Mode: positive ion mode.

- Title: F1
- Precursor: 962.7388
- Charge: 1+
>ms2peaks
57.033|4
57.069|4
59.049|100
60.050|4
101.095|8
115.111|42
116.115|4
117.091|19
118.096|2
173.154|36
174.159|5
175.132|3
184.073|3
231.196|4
Not annotated. Elutes at 18.9 min.

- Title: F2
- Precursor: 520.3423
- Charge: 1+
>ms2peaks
86.096|7 C5H12N+
104.107|54 C5H14NO+
184.074|100 C5H15NO4P+
185.079|4
502.328|3
520.339|10 C26H51NO7P+ (precursor)
lysophosphatidylcholine; LPC 18:2; C26H50NO7P; [M+H]+. Elutes at 22.5 min.

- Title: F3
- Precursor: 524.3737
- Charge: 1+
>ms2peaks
86.096|12 C5H12N+
87.096|3
88.043|2
104.107|59 C5H14NO+
105.110|7
106.050|3
114.067|3
147.122|2
155.011|3
173.021|2
184.073|100 C5H15NO4P+
185.084|5
340.296|2
341.308|7
506.362|7 C26H53NO6P+
524.370|17 C26H55NO7P+ (precursor)
Lipid: LPC 18:0 (C26H54NO7P, [M+H]+). Elutes at 22.7 min.

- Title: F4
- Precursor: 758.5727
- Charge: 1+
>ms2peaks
86.093|1
124.996|2
184.073|3 C5H15NO4P+
185.076|1
565.134|1
737.382|1
752.697|1
758.570|100 C42H81NO8P+ (precursor)
Lipid: PC 34:2 (C42H80NO8P, [M+H]+). Elutes at 22.9 min.

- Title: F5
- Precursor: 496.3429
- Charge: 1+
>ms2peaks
86.096|7 C5H12N+
104.107|55 C5H14NO+
105.110|3
124.998|2
184.074|100 C5H15NO4P+
185.076|4
478.330|5 C24H49NO6P+
496.341|11 C24H51NO7P+ (precursor)
Level 3: LPC 16:0 | C24H50NO7P | [M+H]+. Elutes at 23.3 min.

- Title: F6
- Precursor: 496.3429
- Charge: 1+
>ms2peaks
60.082|3
86.097|4 C5H12N+
104.107|58 C5H14NO+
105.109|4
184.075|100 C12H10NO+
185.076|4
186.077|3
478.328|3
496.341|11 C24H51NO7P+ (precursor)
lysophosphatidylcholine; LPC 16:0; C24H50NO7P; [M+H]+. Elutes at 23.3 min.

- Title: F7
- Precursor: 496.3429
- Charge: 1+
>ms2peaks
60.080|2
86.097|6 C5H12N+
104.107|59 C5H14NO+
105.111|5
184.075|100 C12H10NO+
185.077|4
258.112|2
478.332|3
496.340|13 C24H51NO7P+ (precursor)
lysophosphatidylcholine; LPC 16:0; C24H50NO7P; [M+H]+. Elutes at 23.8 min.

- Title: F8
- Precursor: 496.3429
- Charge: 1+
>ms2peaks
86.097|5 C5H12N+
104.107|66 C5H14NO+
105.110|5
184.075|100
185.076|5
313.273|2
478.332|5 C24H49NO6P+
496.341|13 C24H51NO7P+ (precursor)
[M+H]+ of LPC 16:0, C24H50NO7P (rule-based lipid annotation). Elutes at 23.8 min.

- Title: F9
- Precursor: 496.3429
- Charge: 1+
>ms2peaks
60.080|3
86.097|7 C5H12N+
104.107|82 C5H14NO+
105.111|5
184.074|100 C5H15NO4P+
185.079|5
313.275|3
478.328|4
479.331|2
496.343|16 C24H51NO7P+ (precursor)
Lipid: LPC 16:0 (C24H50NO7P, [M+H]+). Branching and the place of the chain on the backbone are not determined. Elutes at 24.3 min.

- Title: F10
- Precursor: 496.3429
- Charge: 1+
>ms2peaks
60.079|2
86.096|9 C5H12N+
104.107|63 C5H14NO+
105.113|5
124.999|3
184.075|100 C12H10NO+
185.079|5
313.276|2
478.331|6 C24H49NO6P+
479.335|3
496.338|14 C24H51NO7P+ (precursor)
lysophosphatidylcholine; LPC 16:0; C24H50NO7P; [M+H]+. Elutes at 24.3 min.

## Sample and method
Species: Homo sapiens
Acquired on: 6545 Q-TOF LC/MS
This injection: strain: A549; material: lung cancer cell lysate
Project: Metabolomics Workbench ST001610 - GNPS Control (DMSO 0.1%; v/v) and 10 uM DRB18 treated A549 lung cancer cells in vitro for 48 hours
